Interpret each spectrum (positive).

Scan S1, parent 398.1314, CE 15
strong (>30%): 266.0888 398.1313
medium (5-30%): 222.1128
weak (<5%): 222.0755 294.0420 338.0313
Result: Ion C15H20N5O8+, likely [M+H]+ of C15H19N5O8; structure open. Confidence 0.97.
Peak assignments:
- 398.1313 C15H20N5O8+ (precursor)
- 266.0888 C10H12N5O4+
- 222.1128 C12H16NO3+
Possible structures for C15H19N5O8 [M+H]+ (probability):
- O=C(O)CCC(Nc1ncnc2c1ncn2C1OC(CO)C(O)C1O)C(=O)O (in silico), p=0.16
- CC(C(=O)O)C(Nc1ncnc2c1ncn2C1OC(CO)C(O)C1O)C(=O)O, p=0.07
- not listed, p=0.77

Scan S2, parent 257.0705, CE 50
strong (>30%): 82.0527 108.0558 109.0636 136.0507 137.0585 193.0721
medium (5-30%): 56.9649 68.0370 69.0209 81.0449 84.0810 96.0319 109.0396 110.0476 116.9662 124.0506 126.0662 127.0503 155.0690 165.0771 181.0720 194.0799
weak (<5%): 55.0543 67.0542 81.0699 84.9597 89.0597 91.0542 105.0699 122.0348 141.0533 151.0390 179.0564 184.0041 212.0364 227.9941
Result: Ion C9H13N4O3S+, likely [M+H]+ of C9H12N4O3S; structure open. Likely class: Imidazopyrimidines. Confidence 0.90.
Peak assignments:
- 194.0799 C8H10N4O2+•
- 193.0721 C8H9N4O2+ loss of CH4OS
- 181.0720 C7H9N4O2+ loss of C2H4OS
- 165.0771 C7H9N4O+ loss of C2H4O2S
- 155.0690 C6H9N3O2+•
- 137.0585 C6H7N3O+•
- 136.0507 C6H6N3O+
- 127.0503 C5H7N2O2+
- 126.0662 C5H8N3O+
- 124.0506 C5H6N3O+
- 109.0636 C5H7N3+•
- 109.0396 C5H5N2O+
- 108.0558 C5H6N3+
- 84.0810 C5H10N+
- 81.0449 C4H5N2+
Possible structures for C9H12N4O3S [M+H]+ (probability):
- 1,3-dimethyl-7-(methylsulfinylmethyl)purine-2,6-dione, Cn1c(=O)c2c(ncn2C[S+](C)[O-])n(C)c1=O, p=0.38
- 3,7-dimethyl-1-(methylsulfinylmethyl)purine-2,6-dione, Cn1cnc2c1c(=O)n(CS(C)=O)c(=O)n2C, p=0.08
- 1,3,7-trimethyl-8-methylsulfinylpurine-2,6-dione, Cn1c(=O)c2c(nc(S(C)=O)n2C)n(C)c1=O (in silico), p=0.05
- not listed, p=0.49

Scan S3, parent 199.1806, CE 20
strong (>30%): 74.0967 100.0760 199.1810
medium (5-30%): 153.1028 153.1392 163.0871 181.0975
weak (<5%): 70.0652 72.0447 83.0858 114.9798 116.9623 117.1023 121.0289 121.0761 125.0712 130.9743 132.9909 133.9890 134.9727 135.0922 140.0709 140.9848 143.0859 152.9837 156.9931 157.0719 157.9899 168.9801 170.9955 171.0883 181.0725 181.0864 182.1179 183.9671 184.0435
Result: Ion C11H23N2O+, likely [M+H]+ of C11H22N2O; structure open. Confidence 0.91.
Peak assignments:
- 199.1810 C11H23N2O+ (precursor)
- 153.1392 C9H17N2+ loss of C2H6O
- 100.0760 C5H10NO+ loss of C6H13N
- 83.0858 C6H11+
- 74.0967 C4H12N+
Possible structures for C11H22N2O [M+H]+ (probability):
- 3-cyclohexyl-1,1-diethylurea, CCN(CC)C(=O)NC1CCCCC1, p=0.16
- 3-(cyclopentylmethyl)-1,1-diethylurea, CCN(CC)C(=O)NCC1CCCC1, p=0.05
- not listed, p=0.79

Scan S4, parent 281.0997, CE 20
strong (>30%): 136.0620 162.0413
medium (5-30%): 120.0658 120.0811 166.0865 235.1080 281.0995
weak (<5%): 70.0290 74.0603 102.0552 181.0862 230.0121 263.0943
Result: Ion C10H13N6O4+, likely [M+H]+ of C10H12N6O4; structure open. Confidence 0.99.
Peak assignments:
- 281.0995 C10H13N6O4+ (precursor)
- 162.0413 C6H4N5O+
- 136.0620 C5H6N5+
- 120.0658 C4H10NO3+
Possible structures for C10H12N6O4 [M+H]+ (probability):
- 3-hydroxy-2-(7H-purin-6-ylcarbamoylamino)butanoic acid, CC(O)C(NC(=O)Nc1ncnc2nc[nH]c12)C(=O)O, p=0.47
- not listed, p=0.53

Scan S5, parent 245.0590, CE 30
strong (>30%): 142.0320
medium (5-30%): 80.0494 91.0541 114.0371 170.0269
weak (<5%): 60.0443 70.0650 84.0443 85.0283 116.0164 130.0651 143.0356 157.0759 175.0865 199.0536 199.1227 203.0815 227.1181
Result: Ion C9H13N2O4S+, likely [M+H]+ of C9H12N2O4S; structure open. Likely class: Carboxylic acids and derivatives. Confidence 0.96.
Peak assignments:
- 170.0269 C7H8NO2S+ loss of C2H5NO2
- 142.0320 C6H8NOS+
- 114.0371 C5H8NS+
- 91.0541 C7H7+
- 80.0494 C5H6N+
Possible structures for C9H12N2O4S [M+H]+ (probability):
- O=C(O)CNC(=O)C1CSC2CCC(=O)N21 (in silico), p=0.10
- O=C(O)CNC(=O)C12CCC(=O)N1CCS2 (in silico), p=0.05
- not listed, p=0.85

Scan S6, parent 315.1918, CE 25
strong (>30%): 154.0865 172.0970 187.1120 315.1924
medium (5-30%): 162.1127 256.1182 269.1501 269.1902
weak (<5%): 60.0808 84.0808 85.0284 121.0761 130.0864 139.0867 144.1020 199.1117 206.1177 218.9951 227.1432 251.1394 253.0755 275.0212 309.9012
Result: The ion is C15H27N2O5+. Confidence 0.94.
Peak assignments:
- 315.1924 C15H27N2O5+ (precursor)
- 269.1501 C13H21N2O4+ loss of C2H6O
- 256.1182 C12H18NO5+ loss of C3H9N
- 206.1177 C12H16NO2+
- 187.1120 C13H15O+
- 172.0970 C8H14NO3+
- 162.1127 C7H16NO3+
- 154.0865 C8H12NO2+
- 144.1020 C7H14NO2+
- 139.0867 C7H11N2O+

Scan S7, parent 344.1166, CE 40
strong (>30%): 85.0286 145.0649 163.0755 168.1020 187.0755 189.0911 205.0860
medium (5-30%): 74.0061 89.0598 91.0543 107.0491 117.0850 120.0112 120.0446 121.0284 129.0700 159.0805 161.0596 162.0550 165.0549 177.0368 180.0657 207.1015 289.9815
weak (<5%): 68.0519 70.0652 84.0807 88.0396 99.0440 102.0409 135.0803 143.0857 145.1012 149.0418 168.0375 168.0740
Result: Ion C15H22NO6S+, likely [M+H]+ of C15H21NO6S; structure open. Likely class: Carboxylic acids and derivatives. Confidence 0.98.
Peak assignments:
- 207.1015 C12H15O3+
- 205.0860 C12H13O3+
- 189.0911 C12H13O2+
- 187.0755 C12H11O2+
- 180.0657 C9H10NO3+
- 177.0368 C10H9OS+
- 168.1020 C9H14NO2+
- 165.0549 C9H9O3+
- 163.0755 C10H11O2+
- 162.0550 C9H8NO2+
- 161.0596 C10H9O2+
- 159.0805 C11H11O+
- 149.0418 C9H9S+
- 145.1012 C11H13+
- 145.0649 C10H9O+
- 143.0857 C11H11+
- 135.0803 C9H11O+
- 129.0700 C10H9+
- 121.0284 C7H5O2+
- 120.0446 C7H6NO+
- 120.0112 C3H6NO2S+
- 107.0491 C7H7O+
- 99.0440 C5H7O2+
- 91.0543 C7H7+
- 89.0598 C4H9O2+
- 88.0396 C3H6NO2+
- 85.0286 C4H5O2+
- 84.0807 C5H10N+
- 74.0061 C2H4NS+
- 70.0652 C4H8N+

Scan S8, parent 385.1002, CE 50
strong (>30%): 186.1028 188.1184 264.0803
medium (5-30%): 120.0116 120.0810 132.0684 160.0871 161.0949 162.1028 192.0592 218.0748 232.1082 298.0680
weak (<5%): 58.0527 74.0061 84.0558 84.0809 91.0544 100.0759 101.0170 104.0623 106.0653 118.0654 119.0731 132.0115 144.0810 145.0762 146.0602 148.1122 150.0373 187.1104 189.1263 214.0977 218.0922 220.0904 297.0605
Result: Ion C15H21N4O4S2+, likely [M+H]+ of C15H20N4O4S2; structure open. Likely class: Carboxylic acids and derivatives. Confidence 0.96.
Peak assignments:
- 298.0680 C12H16N3O2S2+ loss of C3H5NO2
- 264.0803 C12H14N3O2S+
- 232.1082 C12H14N3O2+
- 218.0922 C11H12N3O2+
- 218.0748 C11H12N3S+
- 192.0592 C9H10N3S+
- 188.1184 C11H14N3+
- 186.1028 C11H12N3+
- 162.1028 C9H12N3+
- 160.0871 C9H10N3+
- 145.0762 C9H9N2+
- 132.0684 C8H8N2+•
- 120.0810 C8H10N+
- 120.0116 C3H6NO2S+

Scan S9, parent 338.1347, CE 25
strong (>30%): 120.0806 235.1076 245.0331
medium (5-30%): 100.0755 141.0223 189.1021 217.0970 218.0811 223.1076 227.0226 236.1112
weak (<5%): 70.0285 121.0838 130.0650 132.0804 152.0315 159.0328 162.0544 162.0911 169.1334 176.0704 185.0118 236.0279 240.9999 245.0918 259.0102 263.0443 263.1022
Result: Ion C15H20N3O6+, likely [M+H]+ of C15H19N3O6; structure open. Confidence 0.93.
Peak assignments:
- 245.0331 C12H7NO5+•
- 235.1076 C12H15N2O3+
- 223.1076 C11H15N2O3+
- 218.0811 C12H12NO3+
- 217.0970 C12H13N2O2+
- 189.1021 C11H13N2O+
- 120.0806 C8H10N+
- 100.0755 C5H10NO+
Possible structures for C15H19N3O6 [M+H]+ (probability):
- Asp-Phe-Gly, NC(CC(=O)O)C(=O)NC(Cc1ccccc1)C(=O)NCC(=O)O, p=0.47
- NC(CC(=O)NC(Cc1ccccc1)C(=O)NCC(=O)O)C(=O)O (in silico), p=0.03
- not listed, p=0.50

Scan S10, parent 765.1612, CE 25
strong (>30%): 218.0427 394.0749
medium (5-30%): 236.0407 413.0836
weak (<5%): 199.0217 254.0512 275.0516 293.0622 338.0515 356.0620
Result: Ion C30H34N2NaO20+, likely [2M+Na]+ of C15H17NO10; structure open. Another ion of the same compound would help confirm this. Confidence 0.92.
Peak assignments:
- 413.0836 C16H17N2O11+
- 394.0749 C15H17NNaO10+
- 338.0515 C14H12NO9+
- 236.0407 C7H10NO8+
- 218.0427 C9H9NNaO4+

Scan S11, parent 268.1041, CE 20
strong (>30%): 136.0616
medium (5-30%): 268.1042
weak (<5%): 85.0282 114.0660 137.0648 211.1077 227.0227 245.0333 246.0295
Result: Ion C10H14N5O4+, likely [M+H]+ of C10H13N5O4; structure open. Confidence 0.95.
Peak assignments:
- 268.1042 C10H14N5O4+ (precursor)
- 136.0616 C5H6N5+
Possible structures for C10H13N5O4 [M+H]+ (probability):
- Adenosine, Nc1ncnc2c1ncn2C1OC(CO)C(O)C1O, p=0.29
- 2-(hydroxymethyl)-5-(2-imino-1H-purin-9-yl)oxolane-3,4-diol, N=c1nc2c(c[nH]1)ncn2C1OC(CO)C(O)C1O, p=0.05
- Nc1nncc2c1ncn2C1OC(CO)C(O)C1O, p=0.03
- not listed, p=0.63

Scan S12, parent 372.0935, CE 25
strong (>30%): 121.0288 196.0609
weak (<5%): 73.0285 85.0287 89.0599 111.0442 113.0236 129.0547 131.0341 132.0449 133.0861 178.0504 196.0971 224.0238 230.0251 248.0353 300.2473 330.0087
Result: Ion C15H18NO10+, likely [M+H]+ of C15H17NO10; structure open. Confidence 0.98.
Peak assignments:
- 196.0609 C9H10NO4+
- 121.0288 C7H5O2+
- 85.0287 C4H5O2+
Possible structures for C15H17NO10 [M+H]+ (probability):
- O=C(O)CNC(=O)c1ccccc1OC1OC(C(=O)O)C(O)C(O)C1O, p=0.18
- O=C(O)CNC(=O)c1ccc(OC2OC(C(=O)O)C(O)C(O)C2O)cc1 (in silico), p=0.14
- salicyluric beta-glucuronide, O=C(CNC(=O)c1ccccc1O)OC1OC(C(=O)O)C(O)C(O)C1O, p=0.11
- O=C(O)CNC(=O)c1cccc(OC2OC(C(=O)O)C(O)C(O)C2O)c1, p=0.03
- not listed, p=0.54

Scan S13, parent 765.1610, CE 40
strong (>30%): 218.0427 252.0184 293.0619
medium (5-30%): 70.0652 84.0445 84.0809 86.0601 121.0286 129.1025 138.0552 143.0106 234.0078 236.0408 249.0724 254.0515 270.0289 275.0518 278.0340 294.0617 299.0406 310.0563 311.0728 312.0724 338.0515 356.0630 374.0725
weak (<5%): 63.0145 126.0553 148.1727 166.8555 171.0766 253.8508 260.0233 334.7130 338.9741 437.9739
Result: Ion C30H34N2NaO20+, likely [2M+Na]+ of C15H17NO10; structure open. Another ion of the same compound would help confirm this. Confidence 0.92.
Peak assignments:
- 374.0725 C14H16NO11+
- 338.0515 C14H12NO9+
- 312.0724 C13H14NO8+
- 311.0728 C9H15N2O10+
- 310.0563 C13H12NO8+
- 299.0406 C12H11O9+
- 294.0617 C13H12NO7+
- 293.0619 C9H13N2O9+
- 275.0518 C9H11N2O8+
- 254.0515 C7H12NO9+
- 249.0724 C8H13N2O7+
- 236.0408 C7H10NO8+
- 218.0427 C9H9NNaO4+
- 171.0766 C7H11N2O3+
- 143.0106 C7H4NaO2+
- 138.0552 C7H8NO2+
- 129.1025 C6H13N2O+
- 126.0553 C6H8NO2+
- 121.0286 C7H5O2+
- 86.0601 C4H8NO+
- 84.0809 C5H10N+
- 84.0445 C4H6NO+
- 70.0652 C4H8N+

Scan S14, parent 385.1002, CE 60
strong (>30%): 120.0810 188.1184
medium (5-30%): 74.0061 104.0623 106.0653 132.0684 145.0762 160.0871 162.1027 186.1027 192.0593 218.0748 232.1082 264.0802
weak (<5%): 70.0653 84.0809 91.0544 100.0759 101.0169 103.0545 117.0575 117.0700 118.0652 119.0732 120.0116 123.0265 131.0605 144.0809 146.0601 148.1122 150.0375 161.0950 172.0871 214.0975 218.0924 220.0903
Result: Ion C15H21N4O4S2+, likely [M+H]+ of C15H20N4O4S2; structure open. Likely class: Carboxylic acids and derivatives. Confidence 0.96.
Peak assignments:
- 264.0802 C12H14N3O2S+
- 232.1082 C12H14N3O2+
- 218.0748 C11H12N3S+
- 192.0593 C9H10N3S+
- 188.1184 C11H14N3+
- 186.1027 C11H12N3+
- 162.1027 C9H12N3+
- 160.0871 C9H10N3+
- 145.0762 C9H9N2+
- 144.0809 C10H10N+
- 132.0684 C8H8N2+•
- 120.0810 C8H10N+
- 120.0116 C3H6NO2S+
- 106.0653 C7H8N+
- 103.0545 C8H7+
- 100.0759 C5H10NO+
- 91.0544 C7H7+
- 74.0061 C2H4NS+

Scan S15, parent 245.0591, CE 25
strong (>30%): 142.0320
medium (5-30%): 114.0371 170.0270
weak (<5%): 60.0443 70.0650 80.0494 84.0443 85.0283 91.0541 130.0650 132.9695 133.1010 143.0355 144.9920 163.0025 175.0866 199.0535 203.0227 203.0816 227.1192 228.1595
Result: Ion C9H13N2O4S+, likely [M+H]+ of C9H12N2O4S; structure open. Likely class: Carboxylic acids and derivatives. Confidence 0.95.
Peak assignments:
- 170.0270 C7H8NO2S+ loss of C2H5NO2
- 142.0320 C6H8NOS+
- 114.0371 C5H8NS+
Possible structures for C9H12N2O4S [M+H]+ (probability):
- O=C(O)CNC(=O)C1CSC2CCC(=O)N21 (in silico), p=0.10
- O=C(O)CNC(=O)C12CCC(=O)N1CCS2 (in silico), p=0.05
- not listed, p=0.85

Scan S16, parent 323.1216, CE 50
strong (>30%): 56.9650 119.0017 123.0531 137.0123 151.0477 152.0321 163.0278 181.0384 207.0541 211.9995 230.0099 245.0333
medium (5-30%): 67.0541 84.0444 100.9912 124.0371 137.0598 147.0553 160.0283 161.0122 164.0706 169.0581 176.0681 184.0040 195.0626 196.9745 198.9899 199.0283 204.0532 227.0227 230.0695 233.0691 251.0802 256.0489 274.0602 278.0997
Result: Ion C13H20N2NaO6+, likely [M+Na]+ of C13H20N2O6; structure open. Confidence 0.99.
Peak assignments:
- 278.0997 C12H17NNaO5+ loss of CH3NO
- 195.0626 C8H12NaO4+
- 176.0681 C8H11NNaO2+
- 169.0581 C5H10N2NaO3+
- 164.0706 C9H10NO2+
- 152.0321 C5H7NNaO3+
- 151.0477 C5H8N2NaO2+
- 147.0553 C8H7N2O+
- 137.0598 C8H9O2+
- 124.0371 C4H7NNaO2+
- 123.0531 C4H8N2NaO+
- 84.0444 C4H6NO+
- 67.0541 C5H7+

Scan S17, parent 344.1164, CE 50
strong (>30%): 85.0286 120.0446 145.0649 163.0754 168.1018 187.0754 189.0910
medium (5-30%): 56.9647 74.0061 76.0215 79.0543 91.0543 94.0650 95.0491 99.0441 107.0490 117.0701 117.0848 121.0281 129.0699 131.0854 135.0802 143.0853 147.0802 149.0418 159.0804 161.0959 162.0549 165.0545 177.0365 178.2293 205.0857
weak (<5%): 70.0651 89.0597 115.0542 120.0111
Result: Ion C15H22NO6S+, likely [M+H]+ of C15H21NO6S; structure open. Confidence 0.96.
Peak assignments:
- 205.0857 C12H13O3+
- 189.0910 C12H13O2+
- 187.0754 C12H11O2+
- 177.0365 C10H9OS+
- 168.1018 C9H14NO2+
- 165.0545 C9H9O3+
- 163.0754 C10H11O2+
- 162.0549 C9H8NO2+
- 161.0959 C11H13O+
- 159.0804 C11H11O+
- 149.0418 C9H9S+
- 147.0802 C10H11O+
- 145.0649 C10H9O+
- 143.0853 C11H11+
- 135.0802 C9H11O+
- 131.0854 C10H11+
- 129.0699 C10H9+
- 121.0281 C7H5O2+
- 120.0446 C7H6NO+
- 120.0111 C3H6NO2S+
- 117.0701 C9H9+
- 115.0542 C9H7+
- 107.0490 C7H7O+
- 99.0441 C5H7O2+
- 95.0491 C6H7O+
- 94.0650 C6H8N+
- 91.0543 C7H7+
- 89.0597 C4H9O2+
- 85.0286 C4H5O2+
- 79.0543 C6H7+
- 76.0215 C2H6NS+
- 74.0061 C2H4NS+
- 70.0651 C4H8N+

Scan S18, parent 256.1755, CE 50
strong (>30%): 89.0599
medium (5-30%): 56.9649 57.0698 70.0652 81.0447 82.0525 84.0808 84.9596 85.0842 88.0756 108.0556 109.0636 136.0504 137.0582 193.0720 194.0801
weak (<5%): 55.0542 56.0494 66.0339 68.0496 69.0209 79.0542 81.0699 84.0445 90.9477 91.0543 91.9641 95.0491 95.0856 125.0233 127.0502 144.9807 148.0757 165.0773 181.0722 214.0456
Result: The ion is C10H26NO6+. Another ion of the same compound would help confirm this. Confidence 0.93.
Peak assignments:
- 95.0491 C6H7O+
- 91.0543 C7H7+
- 89.0599 C4H9O2+
- 57.0698 C4H9+
- 55.0542 C4H7+

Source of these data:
Source given for the study: Homo sapiens
Data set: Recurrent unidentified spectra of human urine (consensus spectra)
